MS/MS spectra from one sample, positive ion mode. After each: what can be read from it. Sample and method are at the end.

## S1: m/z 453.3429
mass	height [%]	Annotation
96.081	5.4	C6H10N+
114.092	40.0	C6H12NO+
115.096	4.1
208.180	5.5	C12H22N3+
209.164	62.4	C12H21N2O+
210.167	6.9
226.190	23.3	C12H24N3O+
227.177	17.5
228.160	32.1	C12H22NO3+
321.263	5.8	C18H33N4O+
322.248	62.1	C18H32N3O2+
323.251	11.9
339.273	19.0	C18H35N4O2+
340.262	24.8
417.325	4.6	C24H41N4O2+ (2 H2O lost)
435.332	70.0	C24H43N4O3+ (H2O lost)
436.337	24.3
437.337	4.0
451.255	14.4
453.344	100.0	C24H45N4O4+ (precursor)
Annotation: Ion formula C24H45N4O4+; adduct and structure open. Class: Lactams. Elutes at 230 s.

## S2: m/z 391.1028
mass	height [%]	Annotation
284.067	14.2
285.077	9.2	C16H13O5+
287.052	12.0	C15H11O6+
300.063	8.5
312.065	13.1
313.072	9.1	C17H13O6+ (C2H6O3 lost)
315.052	17.0	C16H11O7+ (C3H8O2 lost)
329.066	9.6	C17H13O7+ (C2H6O2 lost)
330.073	14.2
333.061	12.9	C16H13O8+ (C3H6O lost)
340.057	9.2
341.065	20.6	C18H13O7+ (CH6O2 lost)
344.060	10.9
345.061	31.2	C17H13O8+ (C2H6O lost)
357.064	10.1	C18H13O8+ (CH6O lost)
358.069	14.6
359.076	90.3	C18H15O8+ (CH4O lost)
360.083	29.6
361.057	12.6	C17H13O9+ (C2H6 lost)
375.072	38.6	C18H15O9+ (CH4 lost)
376.079	30.8
391.101	100.0	C19H19O9+ (precursor)
Annotation: Likely formula C19H18O9 ([M+H]+, ion C19H19O9+). Class: Flavonoids. Elutes at 279 s.
Candidates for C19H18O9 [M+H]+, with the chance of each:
  0.14 COc1cc2oc(-c3cc(OC)c(OC)c(OC)c3)c(O)c(=O)c2c(O)c1O (in silico)
  0.05 COc1cc(-c2oc3c(O)c(OC)cc(O)c3c(=O)c2O)cc(OC)c1OC (in silico)
  0.04 3,5,3'-Trihydroxy-6,7,4',5'-tetramethoxyflavone, COc1cc(-c2oc3cc(OC)c(OC)c(O)c3c(=O)c2O)cc(O)c1OC
  0.77 other

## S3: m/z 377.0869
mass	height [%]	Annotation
180.040	8.3
181.050	11.5	C9H9O4+
183.030	15.8	C8H7O5+
270.051	7.8
288.060	13.4
289.070	5.8	C15H13O6+ (C3H4O3 lost)
298.050	8.4
301.030	6.3
316.056	47.1
317.063	8.3	C16H13O7+ (C2H4O2 lost)
325.072	8.4
328.054	6.9
331.048	6.2	C16H11O8+ (C2H6O lost)
343.080	9.4
344.052	15.5
345.061	20.9	C17H13O8+ (CH4O lost)
347.037	6.8	C16H11O9+ (C2H6 lost)
360.081	12.4
361.055	6.5	C17H13O9+ (CH4 lost)
362.063	30.9
375.110	17.2
377.087	100.0	C18H17O9+ (precursor)
Annotation: Likely formula C18H16O9 ([M+H]+, ion C18H17O9+). Class: Flavonoids. Elutes at 294 s.
Candidates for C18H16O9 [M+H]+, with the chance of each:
  0.07 COc1cc(-c2oc3cc(OC)c(O)c(O)c3c(=O)c2O)cc(OC)c1O (in silico)
  0.03 Apuleisin, COc1ccc(-c2oc3cc(OC)c(O)c(O)c3c(=O)c2OC)c(O)c1O
  0.90 other

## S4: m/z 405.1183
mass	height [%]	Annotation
138.033	9.7
179.037	12.1
211.060	13.6	C10H11O5+
312.066	8.7
329.068	14.5	C17H13O7+ (C3H8O2 lost)
341.067	24.6	C18H13O7+ (C2H8O2 lost)
342.069	11.6
344.052	11.9
347.076	15.3	C17H15O8+ (C3H6O lost)
355.080	48.1	C19H15O7+ (CH6O2 lost)
356.085	14.6
357.062	12.7	C18H13O8+ (C2H8O lost)
359.076	61.5	C18H15O8+ (C2H6O lost)
360.074	15.7
372.081	9.4
373.091	46.7	C19H17O8+ (CH4O lost)
374.097	9.1
375.070	42.9	C18H15O9+ (C2H6 lost)
376.079	9.2
389.087	19.3	C19H17O9+ (CH4 lost)
390.094	24.0
405.118	100.0	C20H21O9+ (precursor)
Annotation: Likely formula C20H20O9 ([M+H]+, ion C20H21O9+). Elutes at 298 s.
Candidates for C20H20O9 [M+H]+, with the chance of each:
  0.06 COc1cc(-c2oc3cc(OC)c(OC)c(OC)c3c(=O)c2OC)c(O)cc1O
  0.04 COc1cc(-c2oc3cc(OC)c(OC)c(OC)c3c(=O)c2O)c(OC)cc1O
  0.04 Apulein, COc1cc(O)c(-c2oc3cc(OC)c(OC)c(OC)c3c(=O)c2OC)cc1O
  0.86 other

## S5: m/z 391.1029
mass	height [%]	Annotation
167.034	9.0	C8H7O4+
179.033	17.7	C9H7O4+
180.041	10.3
197.045	13.1	C9H9O5+
206.022	5.2
287.051	6.7
315.050	5.3	C16H11O7+ (C3H8O2 lost)
329.030	5.3	C16H9O8+ (C3H10O lost)
330.038	7.5
330.076	9.6
331.039	5.4
333.060	17.8	C16H13O8+ (C3H6O lost)
341.064	6.2	C18H13O7+ (CH6O2 lost)
345.062	26.8	C17H13O8+ (C2H6O lost)
346.065	7.3
358.071	9.2
359.076	34.4	C18H15O8+ (CH4O lost)
361.058	12.0	C17H13O9+ (C2H6 lost)
375.071	16.6	C18H15O9+ (CH4 lost)
376.077	24.8
377.086	5.8	C18H17O9+ (CH2 lost)
391.103	100.0	C19H19O9+ (precursor)
Annotation: Likely formula C19H18O9 ([M+H]+, ion C19H19O9+). Elutes at 325 s.

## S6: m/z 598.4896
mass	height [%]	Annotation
117.092	6.7	C6H13O2+
133.086	100.0
141.164	7.6	C10H21+
144.076	13.1
177.112	64.1
178.112	7.5
211.240	18.2	C15H31+
221.138	20.0
255.268	11.6	C17H35O+
283.173	8.0	C12H27O7+
299.295	11.2	C19H39O2+
311.293	59.6	C20H39O2+
312.297	17.3
327.200	10.1	C14H31O8+
343.320	10.1
371.227	32.0	C16H35O9+
372.230	5.9
377.210	6.1
421.237	7.9
581.465	24.2	C31H65O9+ (NH3 lost)
582.465	15.9
598.493	10.0	C31H68NO9+ (precursor)
Annotation: Likely formula C31H64O9 ([M+NH4]+, ion C31H68NO9+). Class: Organooxygen compounds. Elutes at 600 s.
Candidates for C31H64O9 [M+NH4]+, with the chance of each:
  0.39 CCCCCCCCCCCCCCCOCCOCCOCCOCCOCCOCCOCCOCCO
  0.05 CC(C)CCCC(C)CCCC(C)CCOCCOCCOCCOCCOCCOCCOCCOCCO
  0.56 other

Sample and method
Species named by the depositors: Homo sapiens
Instrument: maXis
Material: child mattress dust
Health: asthma
Data set: Mattress Dust
Keywords: asthma
